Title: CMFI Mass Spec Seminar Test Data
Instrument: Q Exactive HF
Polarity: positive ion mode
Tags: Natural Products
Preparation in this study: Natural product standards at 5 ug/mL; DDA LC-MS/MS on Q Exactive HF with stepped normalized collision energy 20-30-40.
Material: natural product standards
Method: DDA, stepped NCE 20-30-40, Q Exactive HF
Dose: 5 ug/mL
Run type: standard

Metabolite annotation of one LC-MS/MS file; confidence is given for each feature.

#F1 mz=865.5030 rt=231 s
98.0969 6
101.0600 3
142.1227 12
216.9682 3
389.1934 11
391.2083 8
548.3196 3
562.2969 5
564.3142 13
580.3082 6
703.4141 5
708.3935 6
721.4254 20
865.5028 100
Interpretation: Spiramycin, C43H74N2O14, [M+Na]+, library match (level 2). SMILES CC1CC(CC=O)C(OC2OC(C)C(OC3CC(C)(O)C(O)C(C)O3)C(N(C)C)C2O)C(OC)C(O)CC(=O)OC(C)CC=CC=CC1OC1CCC(N(C)C)C(C)O1 Isomers are not excluded.
Fragment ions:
m/z 98.0969 C6H12N+
m/z 101.0600 C5H9O2+
m/z 142.1227 C8H16NO+
m/z 548.3196 C28H47NNaO8+
m/z 564.3142 C28H47NNaO9+
m/z 580.3082 C28H47NNaO10+
m/z 703.4141 C36H60N2NaO10+
m/z 708.3935 C35H59NNaO12+
m/z 721.4254 C36H62N2NaO11+
m/z 865.5028 C43H74N2NaO14+ (precursor)

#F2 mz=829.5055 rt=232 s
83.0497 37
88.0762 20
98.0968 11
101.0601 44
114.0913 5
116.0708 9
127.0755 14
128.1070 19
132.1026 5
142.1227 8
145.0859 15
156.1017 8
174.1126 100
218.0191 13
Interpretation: Level 3: related to the [M+H]+ ion of Spiramycin, COC1C(O)CC(=O)OC(C)CC=CC=CC(OC2CCC(N(C)C)C(C)O2)C(C)CC(CC=O)C1OC1OC(C)C(OC2CC(C)(O)C(O)C(C)O2)C(N(C)C)C1O, with -CH2 (-14.0157 Da). (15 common, 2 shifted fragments) So [M+H]+ of C42H72N2O14. Suggests one CH2 fewer (demethylated form or lower homolog). The formula is firmer than the structure.
Fragment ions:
m/z 83.0497 C5H7O+
m/z 88.0762 C4H10NO+
m/z 98.0968 C6H12N+
m/z 101.0601 C5H9O2+
m/z 114.0913 C6H12NO+
m/z 116.0708 C5H10NO2+
m/z 127.0755 C7H11O2+
m/z 128.1070 C7H14NO+
m/z 132.1026 C6H14NO2+
m/z 142.1227 C8H16NO+
m/z 145.0859 C7H13O3+
m/z 156.1017 C8H14NO2+
m/z 174.1126 C8H16NO3+

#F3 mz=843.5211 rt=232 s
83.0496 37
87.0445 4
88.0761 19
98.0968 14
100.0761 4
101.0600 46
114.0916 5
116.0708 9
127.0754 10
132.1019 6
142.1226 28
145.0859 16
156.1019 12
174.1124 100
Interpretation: C43H74N2O14, seen as [M+H]+. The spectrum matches Spiramycin, COC1C(O)CC(=O)OC(C)CC=CC=CC(OC2CCC(N(C)C)C(C)O2)C(C)CC(CC=O)C1OC1OC(C)C(OC2CC(C)(O)C(O)C(C)O2)C(N(C)C)C1O (MSI level 2).
Fragment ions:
m/z 83.0496 C5H7O+
m/z 87.0445 C4H7O2+
m/z 88.0761 C4H10NO+
m/z 98.0968 C6H12N+
m/z 100.0761 C5H10NO+
m/z 101.0600 C5H9O2+
m/z 114.0916 C6H12NO+
m/z 116.0708 C5H10NO2+
m/z 127.0754 C7H11O2+
m/z 132.1019 C6H14NO2+
m/z 142.1226 C8H16NO+
m/z 145.0859 C7H13O3+
m/z 156.1019 C8H14NO2+
m/z 174.1124 C8H16NO3+

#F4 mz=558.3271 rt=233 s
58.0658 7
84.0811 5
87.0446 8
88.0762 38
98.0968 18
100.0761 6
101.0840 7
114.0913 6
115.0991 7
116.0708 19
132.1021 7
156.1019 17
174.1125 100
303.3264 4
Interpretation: C28H48NO10+; most likely C28H47NO10 as [M+H]+. No structure assigned. Likely class: Organooxygen compounds. (p = 0.98).
Fragment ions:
m/z 58.0658 C3H8N+
m/z 84.0811 C5H10N+
m/z 87.0446 C4H7O2+
m/z 88.0762 C4H10NO+
m/z 98.0968 C6H12N+
m/z 100.0761 C5H10NO+
m/z 114.0913 C6H12NO+
m/z 116.0708 C5H10NO2+
m/z 132.1021 C6H14NO2+
m/z 156.1019 C8H14NO2+
m/z 174.1125 C8H16NO3+

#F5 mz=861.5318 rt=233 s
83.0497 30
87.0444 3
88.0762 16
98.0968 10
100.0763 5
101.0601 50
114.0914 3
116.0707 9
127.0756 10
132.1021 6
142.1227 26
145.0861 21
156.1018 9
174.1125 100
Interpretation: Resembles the [M+H]+ spectrum of Spiramycin (COC1C(O)CC(=O)OC(C)CC=CC=CC(OC2CCC(N(C)C)C(C)O2)C(C)CC(CC=O)C1OC1OC(C)C(OC2CC(C)(O)C(O)C(C)O2)C(N(C)C)C1O, m/z 843.5213); the precursor differs by +H2O. (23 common, 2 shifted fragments) That gives C43H77N2O15+. Suggests water added: a hydrated form, or a less dehydrated ion of the same compound. Treat the relationship as a lead only.
Fragment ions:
m/z 83.0497 C5H7O+
m/z 87.0444 C4H7O2+
m/z 88.0762 C4H10NO+
m/z 98.0968 C6H12N+
m/z 100.0763 C5H10NO+
m/z 101.0601 C5H9O2+
m/z 114.0914 C6H12NO+
m/z 116.0707 C5H10NO2+
m/z 127.0756 C7H11O2+
m/z 132.1021 C6H14NO2+
m/z 142.1227 C8H16NO+
m/z 145.0861 C7H13O3+
m/z 156.1018 C8H14NO2+
m/z 174.1125 C8H16NO3+

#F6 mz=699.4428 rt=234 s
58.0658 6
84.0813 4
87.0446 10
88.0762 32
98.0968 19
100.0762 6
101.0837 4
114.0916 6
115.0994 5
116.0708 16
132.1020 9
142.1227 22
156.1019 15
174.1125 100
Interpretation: Level 2: C36H62N2O11 | [M+H]+ | COC1C(O)CC(=O)OC(C)CC=CC=CC(OC2CCC(N(C)C)C(C)O2)C(C)CC(CC=O)C1OC1OC(C)C(O)C(N(C)C)C1O.
Fragment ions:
m/z 84.0813 C5H10N+
m/z 88.0762 C4H10NO+
m/z 98.0968 C6H12N+
m/z 100.0762 C5H10NO+
m/z 114.0916 C6H12NO+
m/z 116.0708 C5H10NO2+
m/z 132.1020 C6H14NO2+
m/z 142.1227 C8H16NO+
m/z 156.1019 C8H14NO2+
m/z 174.1125 C8H16NO3+

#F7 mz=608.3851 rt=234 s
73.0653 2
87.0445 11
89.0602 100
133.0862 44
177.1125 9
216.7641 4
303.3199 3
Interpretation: HO-PEG13-OH, OCCOCCOCCOCCOCCOCCOCCOCCOCCOCCOCCOCCOCCO; C26H54O14, [M+NH4]+. No standard was run. (p = 0.97).
Ranked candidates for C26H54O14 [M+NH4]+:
0.97 HO-PEG13-OH, OCCOCCOCCOCCOCCOCCOCCOCCOCCOCCOCCOCCOCCO
0.03 something else
Fragment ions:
m/z 87.0445 C4H7O2+
m/z 89.0602 C4H9O2+
m/z 133.0862 C6H13O3+
m/z 177.1125 C8H17O4+

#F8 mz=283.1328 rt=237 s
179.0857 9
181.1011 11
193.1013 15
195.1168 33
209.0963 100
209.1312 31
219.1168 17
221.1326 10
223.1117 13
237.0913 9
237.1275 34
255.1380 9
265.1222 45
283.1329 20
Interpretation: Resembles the [M+H-H2O]+ spectrum of Gibberellic acid (C=C1CC23CC1(O)CCC2C12C=CC(O)C(C)(C(=O)O1)C2C3C(=O)O, m/z 329.1384); the precursor differs by -CH2O2. (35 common, 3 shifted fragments) Ion formula C18H19O3+. Treat the relationship as a lead only.
Fragment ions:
m/z 179.0857 C14H11+
m/z 181.1011 C14H13+
m/z 193.1013 C15H13+ loss of C3H6O3
m/z 195.1168 C15H15+ loss of C3H4O3
m/z 209.0963 C15H13O+ loss of C3H6O2
m/z 219.1168 C17H15+ loss of CH2O2 + H2O
m/z 221.1326 C17H17+ loss of CH2O3
m/z 223.1117 C16H15O+ loss of C2H4O2
m/z 237.1275 C17H17O+ loss of CH2O2
m/z 255.1380 C17H19O2+ loss of CO
m/z 265.1222 C18H17O2+ loss of H2O
m/z 283.1329 C18H19O3+ (precursor)

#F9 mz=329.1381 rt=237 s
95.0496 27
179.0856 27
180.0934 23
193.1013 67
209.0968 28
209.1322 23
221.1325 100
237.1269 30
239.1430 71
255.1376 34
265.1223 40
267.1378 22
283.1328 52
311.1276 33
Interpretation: The ion is C19H21O5+. Likely class: Prenol lipids. (p = 1.00).
Fragment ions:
m/z 95.0496 C6H7O+
m/z 179.0856 C14H11+
m/z 180.0934 C14H12+•
m/z 193.1013 C15H13+
m/z 209.0968 C15H13O+
m/z 209.1322 C16H17+
m/z 221.1325 C17H17+
m/z 237.1269 C17H17O+ loss of C2H4O4
m/z 239.1430 C17H19O+ loss of C2H2O4
m/z 255.1376 C17H19O2+ loss of C2H2O3
m/z 265.1223 C18H17O2+ loss of CH2O2 + H2O
m/z 267.1378 C18H19O2+ loss of CH2O3
m/z 283.1328 C18H19O3+ loss of CH2O2
m/z 311.1276 C19H19O4+ loss of H2O

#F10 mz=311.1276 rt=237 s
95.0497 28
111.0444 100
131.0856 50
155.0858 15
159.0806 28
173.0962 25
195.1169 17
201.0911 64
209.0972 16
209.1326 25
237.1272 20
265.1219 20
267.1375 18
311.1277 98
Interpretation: The ion is C19H19O4+. (p = 1.00).
Fragment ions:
m/z 95.0497 C6H7O+
m/z 111.0444 C6H7O2+
m/z 131.0856 C10H11+
m/z 155.0858 C12H11+
m/z 159.0806 C11H11O+
m/z 173.0962 C12H13O+
m/z 195.1169 C15H15+
m/z 201.0911 C13H13O2+
m/z 209.0972 C15H13O+
m/z 209.1326 C16H17+
m/z 237.1272 C17H17O+ loss of C2H2O3
m/z 265.1219 C18H17O2+ loss of CH2O2
m/z 267.1375 C18H19O2+ loss of CO2
m/z 311.1277 C19H19O4+ (precursor)

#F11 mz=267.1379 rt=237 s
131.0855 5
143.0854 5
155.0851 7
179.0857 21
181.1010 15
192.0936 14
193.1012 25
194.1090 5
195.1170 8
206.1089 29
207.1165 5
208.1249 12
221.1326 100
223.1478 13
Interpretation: The ion is C18H19O2+. (p = 1.00).
Fragment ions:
m/z 131.0855 C10H11+
m/z 143.0854 C11H11+
m/z 155.0851 C12H11+
m/z 179.0857 C14H11+ loss of C4H8O2
m/z 181.1010 C14H13+ loss of C4H6O2
m/z 192.0936 C15H12+•
m/z 193.1012 C15H13+ loss of C3H6O2
m/z 195.1170 C15H15+ loss of C3H4O2
m/z 206.1089 C16H14+•
m/z 207.1165 C16H15+ loss of C2H4O2
m/z 208.1249 C16H16+•
m/z 221.1326 C17H17+ loss of CH2O2
m/z 223.1478 C17H19+ loss of CO2

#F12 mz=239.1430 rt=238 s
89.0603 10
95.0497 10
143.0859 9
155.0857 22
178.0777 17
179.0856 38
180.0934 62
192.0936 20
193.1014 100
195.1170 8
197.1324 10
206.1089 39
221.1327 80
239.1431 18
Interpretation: The ion is C17H19O+. (p = 1.00).
Fragment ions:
m/z 95.0497 C6H7O+
m/z 143.0859 C11H11+ loss of C6H8O
m/z 155.0857 C12H11+ loss of C5H8O
m/z 178.0777 C14H10+•
m/z 179.0856 C14H11+ loss of C3H8O
m/z 180.0934 C14H12+•
m/z 192.0936 C15H12+•
m/z 193.1014 C15H13+ loss of C2H6O
m/z 195.1170 C15H15+ loss of C2H4O
m/z 197.1324 C15H17+ loss of C2H2O
m/z 206.1089 C16H14+•
m/z 221.1327 C17H17+ loss of H2O
m/z 239.1431 C17H19O+ (precursor)

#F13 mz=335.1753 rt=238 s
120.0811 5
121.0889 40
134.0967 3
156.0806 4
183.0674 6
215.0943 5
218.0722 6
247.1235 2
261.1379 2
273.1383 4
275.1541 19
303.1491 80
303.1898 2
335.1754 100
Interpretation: The ion is C21H23N2O2+. (p = 1.00).
Ranked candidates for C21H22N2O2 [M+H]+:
0.14 C=CC12C=CCN3CCC4(C(=C(C(=O)OC)C1)Nc1ccccc14)C32
0.86 something else
Fragment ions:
m/z 120.0811 C8H10N+
m/z 121.0889 C8H11N+•
m/z 156.0806 C11H10N+
m/z 273.1383 C19H17N2+ loss of C2H6O2
m/z 275.1541 C19H19N2+ loss of C2H4O2
m/z 303.1491 C20H19N2O+ loss of CH4O
m/z 335.1754 C21H23N2O2+ (precursor)

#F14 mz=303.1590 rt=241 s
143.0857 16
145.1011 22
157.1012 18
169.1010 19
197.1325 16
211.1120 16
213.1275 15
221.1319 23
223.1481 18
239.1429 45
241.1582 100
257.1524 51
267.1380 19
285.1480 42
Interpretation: The ion is C18H23O4+. (p = 1.00).
Fragment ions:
m/z 143.0857 C11H11+
m/z 145.1011 C11H13+
m/z 157.1012 C12H13+
m/z 169.1010 C13H13+
m/z 197.1325 C15H17+
m/z 211.1120 C15H15O+ loss of C3H8O3
m/z 213.1275 C15H17O+ loss of C3H6O3
m/z 221.1319 C17H17+ loss of CH6O4
m/z 223.1481 C17H19+ loss of CH4O4
m/z 239.1429 C17H19O+ loss of CH2O2 + H2O
m/z 241.1582 C17H21O+ loss of CH2O3
m/z 267.1380 C18H19O2+ loss of 2 H2O
m/z 285.1480 C18H21O3+ loss of H2O

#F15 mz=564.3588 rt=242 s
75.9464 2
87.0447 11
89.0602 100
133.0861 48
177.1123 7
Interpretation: dodecaethylene glycol, OCCOCCOCCOCCOCCOCCOCCOCCOCCOCCOCCOCCO; C24H50O13, [M+NH4]+. No standard was run. Likely class: Organooxygen compounds. (p = 0.97).
Ranked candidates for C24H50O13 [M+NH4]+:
0.97 dodecaethylene glycol, OCCOCCOCCOCCOCCOCCOCCOCCOCCOCCOCCOCCO
0.03 something else
Fragment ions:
m/z 87.0447 C4H7O2+
m/z 89.0602 C4H9O2+
m/z 133.0861 C6H13O3+
m/z 177.1123 C8H17O4+

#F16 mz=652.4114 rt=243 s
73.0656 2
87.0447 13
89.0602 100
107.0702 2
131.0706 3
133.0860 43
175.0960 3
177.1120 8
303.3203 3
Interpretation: Tentative: HO-PEG14-OH (C28H58O15, [M+NH4]+), OCCOCCOCCOCCOCCOCCOCCOCCOCCOCCOCCOCCOCCOCCO, or a close isomer.
Fragment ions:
m/z 73.0656 C4H9O+
m/z 87.0447 C4H7O2+
m/z 89.0602 C4H9O2+
m/z 131.0706 C6H11O3+
m/z 133.0860 C6H13O3+
m/z 175.0960 C8H15O4+
m/z 177.1120 C8H17O4+

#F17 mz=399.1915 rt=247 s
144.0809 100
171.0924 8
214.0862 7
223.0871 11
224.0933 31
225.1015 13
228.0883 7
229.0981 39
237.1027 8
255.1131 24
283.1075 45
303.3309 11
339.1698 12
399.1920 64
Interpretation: C22H27N2O5+; most likely C22H26N2O5 as [M+H]+. No structure assigned. Likely class: Indoles and derivatives. (p = 0.93).
Fragment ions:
m/z 144.0809 C10H10N+
m/z 171.0924 C11H11N2+
m/z 214.0862 C13H12NO2+
m/z 223.0871 C14H11N2O+
m/z 225.1015 C14H13N2O+
m/z 229.0981 C13H13N2O2+
m/z 237.1027 C15H13N2O+
m/z 255.1131 C15H15N2O2+
m/z 283.1075 C16H15N2O3+
m/z 339.1698 C20H23N2O3+ loss of C2H4O2
m/z 399.1920 C22H27N2O5+ (precursor)

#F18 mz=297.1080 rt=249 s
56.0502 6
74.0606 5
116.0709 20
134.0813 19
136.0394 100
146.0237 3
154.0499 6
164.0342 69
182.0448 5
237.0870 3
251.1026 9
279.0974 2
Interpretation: Formula C13H16N2O6, ion [M+H]+. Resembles methyl 2-[(3-formamido-2-hydroxybenzoyl)amino]-3-hydroxybutanoate (COC(=O)C(NC(=O)c1cccc(NC=O)c1O)C(C)O) but not peak for peak; possibly an isomer.
Fragment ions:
m/z 74.0606 C3H8NO+
m/z 116.0709 C5H10NO2+
m/z 134.0813 C5H12NO3+
m/z 136.0394 C7H6NO2+
m/z 154.0499 C7H8NO3+
m/z 164.0342 C8H6NO3+
m/z 182.0448 C8H8NO4+
m/z 237.0870 C11H13N2O4+ loss of C2H4O2
m/z 251.1026 C12H15N2O4+ loss of CH2O2
m/z 279.0974 C13H15N2O5+ loss of H2O

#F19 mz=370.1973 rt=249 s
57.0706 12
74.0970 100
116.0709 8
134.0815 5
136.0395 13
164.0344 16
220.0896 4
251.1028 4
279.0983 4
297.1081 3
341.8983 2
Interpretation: No confident match or formula.

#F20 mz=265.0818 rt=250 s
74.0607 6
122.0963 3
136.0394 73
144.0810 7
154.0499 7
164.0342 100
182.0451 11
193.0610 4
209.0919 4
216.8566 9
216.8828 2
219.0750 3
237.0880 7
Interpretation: C12H13N2O5+; most likely C12H12N2O5 as [M+H]+. No structure assigned. (p = 0.73).
Ranked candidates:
0.20 Streptomyceamide B, CC1OC(=O)c2cccc(NC=O)c2OC(=O)C1N as [M+H]+
0.09 CC1OC(=O)C1NC(=O)c1cccc(NC=O)c1O as [M+H]+ (in silico)
0.06 N-(3-formamido-2-hydroxybenzoyl)-l-threonine, CC(O)C(NC(=O)c1cccc(NC=O)c1O)C(=O)O as [M+H-H2O]+
0.65 something else
Fragment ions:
m/z 74.0607 C3H8NO+
m/z 136.0394 C7H6NO2+
m/z 144.0810 C10H10N+
m/z 154.0499 C7H8NO3+
m/z 164.0342 C8H6NO3+
m/z 182.0451 C8H8NO4+ loss of C4H5NO
m/z 193.0610 C9H9N2O3+ loss of C3H4O2
m/z 237.0880 C11H13N2O4+ loss of CO

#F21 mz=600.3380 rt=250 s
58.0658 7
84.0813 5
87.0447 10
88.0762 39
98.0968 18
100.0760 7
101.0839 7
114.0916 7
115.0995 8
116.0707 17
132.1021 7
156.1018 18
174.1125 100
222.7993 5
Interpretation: The ion is C30H50NO11+. Likely class: Organooxygen compounds. (p = 1.00).
Fragment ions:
m/z 58.0658 C3H8N+
m/z 84.0813 C5H10N+
m/z 87.0447 C4H7O2+
m/z 88.0762 C4H10NO+
m/z 98.0968 C6H12N+
m/z 100.0760 C5H10NO+
m/z 114.0916 C6H12NO+
m/z 116.0707 C5H10NO2+
m/z 132.1021 C6H14NO2+
m/z 156.1018 C8H14NO2+
m/z 174.1125 C8H16NO3+

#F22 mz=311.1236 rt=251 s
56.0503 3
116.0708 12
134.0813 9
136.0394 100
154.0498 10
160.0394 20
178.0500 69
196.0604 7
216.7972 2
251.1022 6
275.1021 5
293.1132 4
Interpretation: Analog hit: methyl 2-[(3-formamido-2-hydroxybenzoyl)amino]-3-hydroxybutanoate | COC(=O)C(NC(=O)c1cccc(NC=O)c1O)C(C)O | [M+H]+ | delta +14.0157 | +CH2. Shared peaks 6, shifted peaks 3. So [M+H]+ of C14H18N2O6. The link is tentative.
Fragment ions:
m/z 116.0708 C5H10NO2+
m/z 134.0813 C5H12NO3+
m/z 136.0394 C7H6NO2+
m/z 154.0498 C7H8NO3+
m/z 160.0394 C9H6NO2+
m/z 178.0500 C9H8NO3+
m/z 196.0604 C9H10NO4+
m/z 251.1022 C12H15N2O4+ loss of C2H4O2
m/z 293.1132 C14H17N2O5+ loss of H2O

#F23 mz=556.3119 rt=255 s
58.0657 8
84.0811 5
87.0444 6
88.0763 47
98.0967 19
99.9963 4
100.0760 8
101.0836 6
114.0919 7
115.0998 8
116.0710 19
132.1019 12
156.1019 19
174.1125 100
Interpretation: The ion is C28H46NO10+. (p = 1.00).
Fragment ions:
m/z 58.0657 C3H8N+
m/z 84.0811 C5H10N+
m/z 87.0444 C4H7O2+
m/z 88.0763 C4H10NO+
m/z 98.0967 C6H12N+
m/z 100.0760 C5H10NO+
m/z 114.0919 C6H12NO+
m/z 116.0710 C5H10NO2+
m/z 132.1019 C6H14NO2+
m/z 156.1019 C8H14NO2+
m/z 174.1125 C8H16NO3+

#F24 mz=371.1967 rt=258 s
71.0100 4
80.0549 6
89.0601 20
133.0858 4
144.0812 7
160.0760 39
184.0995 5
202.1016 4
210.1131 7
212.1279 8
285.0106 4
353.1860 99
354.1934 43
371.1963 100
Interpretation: C21H27N2O4+; most likely C21H26N2O4 as [M+H]+. No structure assigned. (p = 0.97).
Ranked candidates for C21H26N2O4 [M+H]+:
0.27 COC(=O)C1C(O)CCC2CN3CCC4(O)C(=Nc5ccccc54)C3CC21
0.09 COC(=O)C1C(O)CCC2CN3CCc4c(n(O)c5ccccc45)C3CC21
0.04 Yohimbine beta-N-oxide, COC(=O)C1C(O)CCC2C[N+]3([O-])CCc4c([nH]c5ccccc45)C3CC21
0.60 something else
Fragment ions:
m/z 144.0812 C10H10N+
m/z 160.0760 C10H10NO+
m/z 210.1131 C11H16NO3+
m/z 212.1279 C11H18NO3+
m/z 353.1860 C21H25N2O3+ loss of H2O
m/z 354.1934 C21H26N2O3+•
m/z 371.1963 C21H27N2O4+ (precursor)

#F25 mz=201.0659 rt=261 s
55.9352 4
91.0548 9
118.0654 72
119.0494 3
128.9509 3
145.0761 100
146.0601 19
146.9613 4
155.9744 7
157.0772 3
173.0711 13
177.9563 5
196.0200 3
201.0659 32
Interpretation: The ion is C11H9N2O2+. (p = 1.00).
Fragment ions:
m/z 91.0548 C7H7+
m/z 118.0654 C8H8N+ loss of C3HNO2
m/z 145.0761 C9H9N2+ loss of C2O2
m/z 146.0601 C9H8NO+ loss of C2HNO
m/z 173.0711 C10H9N2O+ loss of CO
m/z 201.0659 C11H9N2O2+ (precursor)

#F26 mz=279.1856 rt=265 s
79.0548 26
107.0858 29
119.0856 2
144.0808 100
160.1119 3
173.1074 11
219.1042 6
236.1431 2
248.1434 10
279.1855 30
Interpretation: C19H23N2+; most likely C19H22N2 as [M+H]+. No structure assigned. (p = 0.91).
Ranked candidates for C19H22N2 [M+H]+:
0.33 CCC1=CC2CC3c4[nH]c5ccccc5c4CCN(C2)C13
0.06 CCC12C=CC3C(C1)c1[nH]c4ccccc4c1CCN3C2
0.05 CC1=CCC2C(C1)CN1CCc3c([nH]c4ccccc34)C21
0.03 CCC1=CC2CCC1N1CCc3c([nH]c4ccccc34)C21 (in silico)
0.53 something else
Fragment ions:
m/z 79.0548 C6H7+
m/z 107.0858 C8H11+
m/z 144.0808 C10H10N+
m/z 173.1074 C11H13N2+
m/z 248.1434 C18H18N+ loss of CH5N
m/z 279.1855 C19H23N2+ (precursor)

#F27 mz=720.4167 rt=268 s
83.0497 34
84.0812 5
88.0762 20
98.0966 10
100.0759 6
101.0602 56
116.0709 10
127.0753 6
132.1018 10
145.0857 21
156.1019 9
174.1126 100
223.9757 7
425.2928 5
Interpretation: C35H62NO14+; most likely C35H61NO14 as [M+H]+. No structure assigned. (p = 0.99).
Fragment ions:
m/z 83.0497 C5H7O+
m/z 84.0812 C5H10N+
m/z 88.0762 C4H10NO+
m/z 98.0966 C6H12N+
m/z 100.0759 C5H10NO+
m/z 101.0602 C5H9O2+
m/z 116.0709 C5H10NO2+
m/z 127.0753 C7H11O2+
m/z 132.1018 C6H14NO2+
m/z 145.0857 C7H13O3+
m/z 156.1019 C8H14NO2+
m/z 174.1126 C8H16NO3+

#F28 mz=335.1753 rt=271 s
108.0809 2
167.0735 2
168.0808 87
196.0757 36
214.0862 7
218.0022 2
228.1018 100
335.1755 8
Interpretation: C21H23N2O2+; most likely C21H22N2O2 as [M+H]+. No structure assigned. (p = 0.86).
Ranked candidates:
0.06 C=C(C(=O)OC)c1[nH]c2ccccc2c1CC[n+]1cccc(CC)c1 as [M]+
0.05 Lochnericine, CCC12CC(C(=O)OC)=C3Nc4ccccc4C34CCN(CC3OC31)C42 as [M+H-H2O]+
0.04 C=CC12C=CCN3CCC4(C(=C(C(=O)OC)C1)Nc1ccccc14)C32 as [M+H]+
0.85 something else
Fragment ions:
m/z 168.0808 C12H10N+
m/z 196.0757 C13H10NO+
m/z 214.0862 C13H12NO2+
m/z 228.1018 C14H14NO2+
m/z 335.1755 C21H23N2O2+ (precursor)

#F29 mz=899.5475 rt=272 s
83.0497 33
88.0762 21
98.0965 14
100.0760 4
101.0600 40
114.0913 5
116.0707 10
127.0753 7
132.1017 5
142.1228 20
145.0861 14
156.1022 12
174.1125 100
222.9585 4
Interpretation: C46H79N2O15+; most likely C46H78N2O15 as [M+H]+. No structure assigned. Likely class: Organooxygen compounds. (p = 0.93).
Ranked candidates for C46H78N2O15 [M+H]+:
0.48 Spiramycin III, CCC(=O)OC1CC(=O)OC(C)CC=CC=CC(OC2CCC(N(C)C)C(C)O2)C(C)CC(CC=O)C(OC2OC(C)C(OC3CC(C)(O)C(O)C(C)O3)C(N(C)C)C2O)C1OC
0.03 CCC(=O)OC1CC(=O)OC(C)CC=CC=CC(OC2CCC(N(C)C)C(C)O2)C(C)CC(OC=O)C(OC2OC(C)C(OC3CC(C)(O)C(O)C(C)O3)C(N(C)C)C2O)C1CC
0.03 CCC(=O)OC1C(OC2C(CC=O)CC(C)C(OC3CCC(N(C)C)C(C)O3)C=CC=CCC(C)OC(=O)CC(O)C2OC)OC(C)C(OC2CC(C)(O)C(O)C(C)O2)C1N(C)C
0.03 COC1C(OC(C)=O)CC(=O)OC(C)CC=CC=CC(OC2CCC(N(C)C)C(C)O2)C(C)CC(CC=O)C1OC1OC(C)C(OC2CC(C)(OC)C(O)C(C)O2)C(N(C)C)C1O (in silico)
0.43 something else
Fragment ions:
m/z 83.0497 C5H7O+
m/z 88.0762 C4H10NO+
m/z 98.0965 C6H12N+
m/z 101.0600 C5H9O2+
m/z 114.0913 C6H12NO+
m/z 116.0707 C5H10NO2+
m/z 127.0753 C7H11O2+
m/z 132.1017 C6H14NO2+
m/z 142.1228 C8H16NO+
m/z 145.0861 C7H13O3+
m/z 156.1022 C8H14NO2+
m/z 174.1125 C8H16NO3+

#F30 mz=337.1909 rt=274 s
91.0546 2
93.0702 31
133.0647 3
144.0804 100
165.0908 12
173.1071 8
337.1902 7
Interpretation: Level 2: Catharanthine | C21H24N2O2 | [M+H]+ | CCC1=CC2CN3CCc4c([nH]c5ccccc45)C(C(=O)OC)(C2)C13 Regioisomers cannot be ruled out by MS2.
Fragment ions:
m/z 91.0546 C7H7+
m/z 93.0702 C7H9+
m/z 133.0647 C9H9O+
m/z 144.0804 C10H10N+
m/z 165.0908 C10H13O2+
m/z 173.1071 C11H13N2+
m/z 337.1902 C21H25N2O2+ (precursor)

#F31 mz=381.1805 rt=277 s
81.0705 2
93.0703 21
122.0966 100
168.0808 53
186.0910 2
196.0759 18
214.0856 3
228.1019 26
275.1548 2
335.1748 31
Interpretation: C22H25N2O4+; most likely C22H24N2O4 as [M+H]+. No structure assigned. (p = 0.86).
Fragment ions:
m/z 93.0703 C7H9+
m/z 122.0966 C8H12N+
m/z 168.0808 C12H10N+
m/z 196.0759 C13H10NO+
m/z 228.1019 C14H14NO2+
m/z 335.1748 C21H23N2O2+ loss of CH2O2

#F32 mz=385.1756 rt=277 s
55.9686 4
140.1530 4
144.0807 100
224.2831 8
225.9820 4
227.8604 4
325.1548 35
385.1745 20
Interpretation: The ion is C21H25N2O5+. (p = 0.98).
Fragment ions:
m/z 144.0807 C10H10N+
m/z 325.1548 C19H21N2O3+ loss of C2H4O2
m/z 385.1745 C21H25N2O5+ (precursor)

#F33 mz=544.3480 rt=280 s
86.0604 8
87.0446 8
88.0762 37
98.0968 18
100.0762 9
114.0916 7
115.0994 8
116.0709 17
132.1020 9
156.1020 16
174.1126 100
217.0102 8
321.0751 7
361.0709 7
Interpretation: C28H50NO9+; most likely C28H49NO9 as [M+H]+. No structure assigned. Likely class: Organooxygen compounds. (p = 0.94).
Fragment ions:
m/z 86.0604 C4H8NO+
m/z 87.0446 C4H7O2+
m/z 88.0762 C4H10NO+
m/z 98.0968 C6H12N+
m/z 100.0762 C5H10NO+
m/z 114.0916 C6H12NO+
m/z 116.0709 C5H10NO2+
m/z 132.1020 C6H14NO2+
m/z 156.1020 C8H14NO2+
m/z 174.1126 C8H16NO3+
